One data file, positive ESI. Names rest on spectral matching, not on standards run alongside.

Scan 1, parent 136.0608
[119.0341,100] "C5H3N4+ loss of NH3"
[110.0339,59]
[136.0599,37] "precursor"
[92.0231,23] "C4H2N3+ loss of CH4N2"
[94.0388,18] "C4H4N3+ loss of CH2N2"
[82.0391,7] "C3H4N3+ loss of C2H2N2"
[118.9182,7]
[67.0290,7] "C3H3N2+ loss of C2H3N3"
Annotation?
The ion is C5H6N5+. Class: Imidazopyrimidines. Confidence 1.00. It comes off at 0.3 min.

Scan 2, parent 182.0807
[91.0527,100] "C7H7+ loss of C2H5NO3"
[136.0735,59] "C8H10NO+ loss of CH2O2"
[119.0484,55] "C8H7O+ loss of CH5NO2"
[97.9673,55]
[95.0472,49] "C6H7O+ loss of C3H5NO2"
[123.0425,45] "C7H7O2+ loss of C2H5NO"
[113.9625,22]
[107.0483,16] "C7H7O+ loss of C2H5NO2"
[96.0427,13]
[138.0535,12]
[141.9586,11]
[92.0537,11]
[108.0462,8]
[105.0443,8]
Best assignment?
Tentative: Tyrosine (C9H11NO3, [M+H]+), NC(Cc1ccc(O)cc1)C(=O)O, or a close isomer. Class: Carboxylic acids and derivatives. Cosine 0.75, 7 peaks. It comes off at 0.3 min.

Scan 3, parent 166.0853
[120.0794,100] "C8H10N+ phenylalanine immonium"
[103.0529,77] "C8H7+ loss of CH5NO2"
[84.9580,18]
[93.0688,10] "C7H9+ loss of C2H3NO2"
[77.0377,10]
[91.0532,7] "C7H7+ benzyl/tropylium"
[105.0434,5]
[104.0556,5]
[79.0535,4] "C6H7+ loss of C3H5NO2"
[121.0820,4]
What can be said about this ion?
[M+H]+, C9H11NO2, NC(Cc1ccccc1)C(=O)O, Phenylalanine [level 2]. Class: Organic acids and derivatives / Carboxylic acids and derivatives. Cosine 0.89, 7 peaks. It comes off at 0.5 min.

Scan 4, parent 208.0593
[162.0537,100] "C9H8NO2+ loss of CH2O2"
[144.0427,36] "C9H6NO+ loss of CH2O2 + H2O"
[134.0585,17] "C8H8NO+ loss of C2H2O3"
[116.0486,11] "C8H6N+ loss of C2H4O4"
[148.0380,11] "C8H6NO2+ loss of C2H4O2"
[163.0568,9]
[92.0490,6] "C6H6N+"
[84.9591,4]
[150.0656,4]
What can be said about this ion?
Likely formula C10H9NO4 ([M+H]+, ion C10H10NO4+). Class: Indoles and derivatives. Confidence 1.00. It comes off at 1.7 min.
Candidates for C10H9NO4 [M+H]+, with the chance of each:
  2-(7-hydroxy-2-oxo-1,3-dihydroindol-3-yl)acetic acid, O=C(O)CC1C(=O)Nc2c(O)cccc21 (14%)
  2-(6-hydroxy-2-oxo-1,3-dihydroindol-3-yl)acetic acid, O=C(O)CC1C(=O)Nc2cc(O)ccc21 (5%)
  2-(5-hydroxy-2-oxo-1,3-dihydroindol-3-yl)acetic acid, O=C(O)CC1C(=O)Nc2ccc(O)cc21 (in silico) (3%)
  not listed (78%)

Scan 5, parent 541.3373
[541.3367,100] "precursor"
[191.0692,72] "C11H11O3+"
[377.2544,33] "C25H33N2O+"
[129.1368,19] "C7H17N2+"
[248.1264,19] "C14H18NO3+"
[192.0729,14]
[277.1884,11] "C16H25N2O2+"
[378.2576,10]
[206.1150,8] "C12H16NO2+"
[319.2036,7] "C23H27O+"
[82.0635,6] "C5H8N+"
[360.2368,6]
[303.1682,5] "C17H23N2O3+"
[523.3249,5] "C30H43N4O4+ loss of H2O"
Identity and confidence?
Likely formula C30H44N4O5 ([M+H]+, ion C30H45N4O5+). Confidence 0.92. It comes off at 2.9 min.

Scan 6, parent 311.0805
[156.0753,100] "C6H10N3O2+"
[108.0430,40] "C6H6NO+"
[156.0100,36] "C6H6NO2S+"
[92.0483,27] "C6H6N+"
[311.0795,15] "precursor"
[154.0598,11] "C6H8N3O2+"
[245.1016,11] "C12H13N4O2+ loss of H2O2S"
[173.0569,10]
[218.0218,9] "C6H8N3O4S+ loss of C6H7N"
[155.0672,7]
[157.0782,6]
[230.0784,4]
Annotation?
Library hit: Sulfadimethoxine; C12H14N4O4S; [M+H]+; COc1cc(NS(=O)(=O)c2ccc(N)cc2)nc(OC)n1. Ambiguous: Sulfadoxine (COc1ncnc(NS(=O)(=O)c2ccc(N)cc2)c1OC) fits too. Belongs to Benzenoids > Benzene and substituted derivatives. It comes off at 3.9 min.

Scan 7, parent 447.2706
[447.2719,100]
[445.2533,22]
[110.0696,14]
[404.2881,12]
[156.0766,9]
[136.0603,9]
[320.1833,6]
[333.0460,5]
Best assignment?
No annotation. It comes off at 4.2 min.

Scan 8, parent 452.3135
[452.3101,100] "precursor"
[110.0699,41] "C5H8N3+"
[156.0762,35] "C6H10N3O2+"
[406.3062,33]
[407.3037,8]
[408.3216,5]
[112.0855,3] "C5H10N3+"
[136.9194,3]
[119.0841,3] "C9H11+"
[450.2875,3]
[173.1322,3] "C13H17+"
[410.3324,2]
[423.1473,2]
[187.1465,2] "C14H19+"
Annotation?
Likely formula C24H41N3O5 ([M+H]+, ion C24H42N3O5+). Class: Carboxylic acids and derivatives. Confidence 0.94. It comes off at 4.3 min.
Candidates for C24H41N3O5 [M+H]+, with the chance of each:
  O=C(O)CCCCCCCCCCCCCCCCC(=O)NC(Cc1cnc[nH]1)C(=O)O (in silico) (12%)
  O=C(CCCCCCCC1OC1CCCCCCCCO)NC(Cc1cnc[nH]1)C(=O)O (in silico) (4%)
  not listed (84%)

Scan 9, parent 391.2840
[355.2622,100] "C24H35O2+ loss of 2 H2O"
[159.1152,56] "C12H15+"
[161.1314,35] "C12H17+"
[147.1153,29] "C11H15+"
[356.2656,26]
[133.0995,24] "C10H13+"
[173.1317,24] "C13H17+"
[213.1616,21] "C16H21+"
[135.1154,21] "C10H15+"
[145.0992,18] "C11H13+"
[199.1477,18] "C15H19+"
[337.2523,17]
[149.1314,15] "C11H17+"
[254.2028,13]
Best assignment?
Likely formula C24H38O4 ([M+H]+, ion C24H39O4+). Class: Steroids and steroid derivatives. Confidence 0.81. It comes off at 4.8 min.
Candidates, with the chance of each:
  CC(CCC(=O)O)C1CCC2C3CC(=O)C4CC(O)CCC4(C)C3CCC12C as [M+H]+ (16%)
  3beta,7beta-Dihydroxychol-5-en-24-oic Acid, CC(CCC(=O)O)C1CCC2C3C(O)C=C4CC(O)CCC4(C)C3CCC12C as [M+H]+ (6%)
  Muricholic acid, CC(CCC(=O)O)C1CCC2C3C(O)C(O)C4CC(O)CCC4(C)C3CCC12C as [M+H-H2O]+ (4%)
  12alpha-hydroxy-3-oxo-5beta-cholan-24-oate, CC(CCC(=O)O)C1CCC2C3CCC4CC(=O)CCC4(C)C3CC(O)C12C as [M+H]+ (4%)
  not listed (70%)

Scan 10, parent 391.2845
[355.2617,100] "C24H35O2+ loss of 2 H2O"
[159.1158,61] "C12H15+"
[161.1313,39] "C12H17+"
[147.1156,37] "C11H15+"
[133.1005,33] "C10H13+"
[356.2643,28]
[145.0987,27] "C11H13+"
[173.1310,26] "C13H17+"
[213.1635,25]
[135.1153,25] "C10H15+"
[337.2520,22] "C24H33O+ loss of 3 H2O"
[119.0844,22] "C9H11+"
[199.1471,21] "C15H19+"
[195.1366,18] "C12H19O2+"
Identity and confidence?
Likely formula C24H38O4 ([M+H]+, ion C24H39O4+). Class: Steroids and steroid derivatives. Confidence 0.80. It comes off at 4.8 min.
Candidates, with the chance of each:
  CC(CCC(=O)O)C1CCC2C3CC(=O)C4CC(O)CCC4(C)C3CCC12C as [M+H]+ (16%)
  3beta,7beta-Dihydroxychol-5-en-24-oic Acid, CC(CCC(=O)O)C1CCC2C3C(O)C=C4CC(O)CCC4(C)C3CCC12C as [M+H]+ (6%)
  Muricholic acid, CC(CCC(=O)O)C1CCC2C3C(O)C(O)C4CC(O)CCC4(C)C3CCC12C as [M+H-H2O]+ (4%)
  12alpha-hydroxy-3-oxo-5beta-cholan-24-oate, CC(CCC(=O)O)C1CCC2C3CCC4CC(=O)CCC4(C)C3CC(O)C12C as [M+H]+ (4%)
  not listed (70%)

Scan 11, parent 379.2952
[344.2575,100] "C22H34NO2+ loss of H2O + NH3"
[361.2839,66] "C22H37N2O2+ loss of H2O"
[147.0793,46] "C10H11O+"
[245.1875,38] "C17H25O+"
[151.0740,30] "C9H11O2+"
[255.1721,30]
[163.0761,29]
[175.0725,28] "C11H11O2+"
[273.1844,26]
[175.1098,21] "C12H15O+"
[129.0690,20] "C10H9+"
[345.2632,18]
[81.0683,16] "C6H9+"
[157.0992,16] "C12H13+"
Identity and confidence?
Ion formula probably C22H39N2O3+. Confidence 0.54. It comes off at 4.8 min.

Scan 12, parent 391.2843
[355.2625,100] "C24H35O2+ loss of 2 H2O"
[159.1158,79] "C12H15+"
[133.1001,29] "C10H13+"
[337.2512,25] "C24H33O+ loss of 3 H2O"
[356.2664,24]
[173.1312,22] "C13H17+"
[199.1472,21] "C15H19+"
[145.0999,20] "C11H13+"
[121.1011,20] "C9H13+"
[147.1166,19] "C11H15+"
[161.1309,19] "C12H17+"
[135.1143,17] "C10H15+"
[119.0847,17] "C9H11+"
[373.2723,17] "C24H37O3+ loss of H2O"
Best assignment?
Likely formula C24H38O4 ([M+H]+, ion C24H39O4+). Class: Steroids and steroid derivatives. Confidence 0.81. It comes off at 5.0 min.
Candidates, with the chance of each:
  CC(CCC(=O)O)C1CCC2C3CC(=O)C4CC(O)CCC4(C)C3CCC12C as [M+H]+ (16%)
  3beta,7beta-Dihydroxychol-5-en-24-oic Acid, CC(CCC(=O)O)C1CCC2C3C(O)C=C4CC(O)CCC4(C)C3CCC12C as [M+H]+ (6%)
  Muricholic acid, CC(CCC(=O)O)C1CCC2C3C(O)C(O)C4CC(O)CCC4(C)C3CCC12C as [M+H-H2O]+ (4%)
  12alpha-hydroxy-3-oxo-5beta-cholan-24-oate, CC(CCC(=O)O)C1CCC2C3CCC4CC(=O)CCC4(C)C3CC(O)C12C as [M+H]+ (4%)
  not listed (70%)

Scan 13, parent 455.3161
[187.1459,100] "C14H19+"
[159.1156,68] "C12H15+"
[173.1313,65] "C13H17+"
[161.1311,60] "C12H17+"
[175.1475,60] "C13H19+"
[439.3203,54]
[233.1537,47]
[227.1788,47] "C17H23+"
[185.1300,46] "C14H17+"
[189.1628,42] "C14H21+"
[163.1458,41] "C12H19+"
[201.1626,39] "C15H21+"
[145.0995,38] "C11H13+"
[171.1161,37] "C13H15+"
Best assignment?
The ion is C29H43O4+. Confidence 0.98. It comes off at 5.2 min.

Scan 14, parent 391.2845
[309.2574,100]
[145.1001,57] "C11H13+"
[355.2614,48] "C24H35O2+ loss of 2 H2O"
[215.1779,28] "C16H23+"
[337.2529,25]
[199.1466,23] "C15H19+"
[149.1310,21] "C11H17+"
[201.1621,21] "C15H21+"
[310.2601,20]
[213.1628,16] "C16H21+"
[159.1154,14] "C12H15+"
[147.1163,13] "C11H15+"
[161.1292,12]
[245.1525,11] "C16H21O2+"
What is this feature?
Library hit: 12-Ketolithocholic acid; C24H38O4; [M+H]+; CC(CCC(=O)O)C1CCC2C3CCC4CC(O)CCC4(C)C3CC(=O)C12C. Belongs to Lipids and lipid-like molecules > Steroids and steroid derivatives. It comes off at 5.6 min.

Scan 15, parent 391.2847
[309.2572,100] "C23H33+ loss of CH6O4"
[355.2617,52] "C24H35O2+ loss of 2 H2O"
[145.1001,49] "C11H13+"
[149.1312,31] "C11H17+"
[199.1480,30]
[310.2602,24]
[213.1639,23]
[215.1780,20] "C16H23+"
[337.2512,20] "C24H33O+ loss of 3 H2O"
[159.1145,17] "C12H15+"
[147.1152,15] "C11H15+"
[201.1628,15] "C15H21+"
[133.0993,13] "C10H13+"
[109.1005,12] "C8H13+"
What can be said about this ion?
Neutral formula C24H38O4 ([M+H]+); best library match 12-Ketolithocholic acid, SMILES CC(CCC(=O)O)C1CCC2C3CCC4CC(O)CCC4(C)C3CC(=O)C12C. Class: Lipids and lipid-like molecules / Steroids and steroid derivatives. It comes off at 5.7 min.

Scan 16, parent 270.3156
[270.3146,100] "precursor"
[186.2202,28] "C12H28N+ loss of C6H12"
[187.2249,3]
[148.0862,3]
[188.9177,2]
[260.9323,1]
Which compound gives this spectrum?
The ion is C18H40N+. Class: Organonitrogen compounds. Confidence 0.99. It comes off at 6.1 min.

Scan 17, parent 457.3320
[149.0947,100] "C10H13O+"
[189.1631,44] "C14H21+"
[175.1471,44] "C13H19+"
[187.1463,37] "C14H19+"
[177.1619,35] "C13H21+"
[231.1358,34] "C15H19O2+"
[185.1315,33] "C14H17+"
[161.1312,31] "C12H17+"
[147.1157,30] "C11H15+"
[233.1517,28] "C15H21O2+"
[145.0995,27] "C11H13+"
[201.1634,27] "C15H21+"
[421.3097,25]
[199.1471,25] "C15H19+"
What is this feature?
Likely formula C29H44O4 ([M+H]+, ion C29H45O4+). Confidence 0.84. It comes off at 6.6 min.
Candidates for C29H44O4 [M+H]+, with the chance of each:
  30-Norhederagenin, C=C1CCC2(C(=O)O)CCC3(C)C(=CCC4C5(C)CCC(O)C(C)(CO)C5CCC43C)C2C1 (11%)
  CC(C)=CCCC1=C2C(CC3(C)C2CC(O)C2C4(C)CCC(O)C(C)C4CCC23C)OC1=O (4%)
  not listed (85%)

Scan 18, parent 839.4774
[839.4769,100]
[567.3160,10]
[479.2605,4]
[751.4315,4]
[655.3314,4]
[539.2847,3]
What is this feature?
Not annotated. It comes off at 8.9 min.

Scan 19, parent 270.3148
[270.3152,100] "precursor"
[186.2203,33] "C12H28N+ loss of C6H12"
[188.2223,4]
[187.2236,4]
Best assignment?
The ion is C18H40N+. Class: Organonitrogen compounds. Confidence 0.99. It comes off at 9.0 min.

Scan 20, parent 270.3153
[270.3142,100] "precursor"
[186.2197,28] "C12H28N+ loss of C6H12"
[102.1279,4] "C6H16N+"
[184.2040,4] "C12H26N+ loss of C6H14"
[187.2273,2]
[148.0827,1]
What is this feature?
The ion is C18H40N+. Class: Organonitrogen compounds. Confidence 1.00. It comes off at 9.6 min.

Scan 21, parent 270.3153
[270.3140,100] "precursor"
[186.2197,35] "C12H28N+ loss of C6H12"
[187.2249,4]
[102.1293,2]
Which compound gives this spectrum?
The ion is C18H40N+. Class: Organonitrogen compounds. Confidence 1.00. It comes off at 9.7 min.

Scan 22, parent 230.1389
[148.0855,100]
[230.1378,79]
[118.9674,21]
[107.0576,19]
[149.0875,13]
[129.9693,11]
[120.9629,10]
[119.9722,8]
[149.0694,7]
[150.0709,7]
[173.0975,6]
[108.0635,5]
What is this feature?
Unassigned. It comes off at 10.6 min.

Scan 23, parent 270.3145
[270.3137,100] "precursor"
[186.2202,39] "C12H28N+ loss of C6H12"
[187.2234,5]
[230.1367,2]
[184.2057,2] "C12H26N+ loss of C6H14"
[102.1274,2] "C6H16N+"
Best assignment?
The ion is C18H40N+. Class: Organonitrogen compounds. Confidence 1.00. It comes off at 11.2 min.

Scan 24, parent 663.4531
[495.2650,100] "C30H40O4P+"
[551.3292,70]
[607.3907,43]
[496.2672,39]
[439.2013,31] "C26H32O4P+"
[552.3289,25]
[663.4541,19] "precursor"
[608.3970,18]
[383.1380,11] "C22H24O4P+"
[440.2060,8]
[661.4864,6]
[553.3362,5]
[497.2675,5]
[384.1475,4]
Best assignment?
Level 2: Tris(2,4-di-tert-butylphenyl)phosphate | C42H63O4P | [M+H]+ | CC(C)(C)c1ccc(OP(=O)(Oc2ccc(C(C)(C)C)cc2C(C)(C)C)Oc2ccc(C(C)(C)C)cc2C(C)(C)C)c(C(C)(C)C)c1. (Organic acids and derivatives > Organic phosphoric acids and derivatives). It comes off at 11.2 min.

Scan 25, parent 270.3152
[270.3133,100] "precursor"
[186.2197,33] "C12H28N+ loss of C6H12"
[187.2249,5]
[184.2033,3] "C12H26N+ loss of C6H14"
[102.1267,3] "C6H16N+"
[226.2480,2]
Identity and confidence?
The ion is C18H40N+. Class: Organonitrogen compounds. Confidence 1.00. It comes off at 11.3 min.

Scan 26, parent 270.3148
[270.3143,100] "precursor"
[186.2201,29] "C12H28N+ loss of C6H12"
[187.2227,6]
[184.2053,3] "C12H26N+ loss of C6H14"
[148.0847,1]
[123.0398,1]
What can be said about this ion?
The ion is C18H40N+. Class: Organonitrogen compounds. Confidence 1.00. It comes off at 11.7 min.

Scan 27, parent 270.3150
[270.3143,100] "precursor"
[186.2199,39] "C12H28N+ loss of C6H12"
[187.2238,4]
[102.1266,2] "C6H16N+"
[184.2045,2] "C12H26N+ loss of C6H14"
Identity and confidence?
The ion is C18H40N+. Class: Organonitrogen compounds. Confidence 1.00. It comes off at 11.8 min.

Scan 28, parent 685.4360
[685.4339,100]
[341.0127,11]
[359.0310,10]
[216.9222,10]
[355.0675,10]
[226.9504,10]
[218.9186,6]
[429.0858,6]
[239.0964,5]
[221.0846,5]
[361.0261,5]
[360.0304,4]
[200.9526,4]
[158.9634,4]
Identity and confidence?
Unknown. It comes off at 12.0 min.

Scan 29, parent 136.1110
[121.0873,100]
[136.1114,43] "precursor"
[120.0792,28] "C8H10N+ loss of CH4"
[79.0534,7] "C6H7+ loss of C3H7N"
[64.9262,5]
[134.0938,5]
[106.0641,5] "C7H8N+ loss of C2H6"
[108.0784,5]
[122.0900,4]
Best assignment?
The ion is C9H14N+. Confidence 0.92. It comes off at 12.1 min.

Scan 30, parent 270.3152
[270.3142,100] "precursor"
[186.2204,35] "C12H28N+ loss of C6H12"
[187.2240,4]
[102.1260,3] "C6H16N+"
[184.2048,2] "C12H26N+ loss of C6H14"
[230.1393,2]
Identity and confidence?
The ion is C18H40N+. Class: Organonitrogen compounds. Confidence 1.00. It comes off at 12.1 min.

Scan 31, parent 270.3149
[270.3143,100] "precursor"
[186.2205,32] "C12H28N+ loss of C6H12"
[187.2236,5]
[102.1263,3] "C6H16N+"
[184.2045,3] "C12H26N+ loss of C6H14"
[230.1387,2]
[148.0853,1]
Identity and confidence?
The ion is C18H40N+. Class: Organonitrogen compounds. Confidence 1.00. It comes off at 12.2 min.

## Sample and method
Source: Mus musculus
Mass spectrometer: maXis
This injection: treatment: control virus (no DREADD) with C21; material: feces; time: before C21; genotype: TH-Cre
Repository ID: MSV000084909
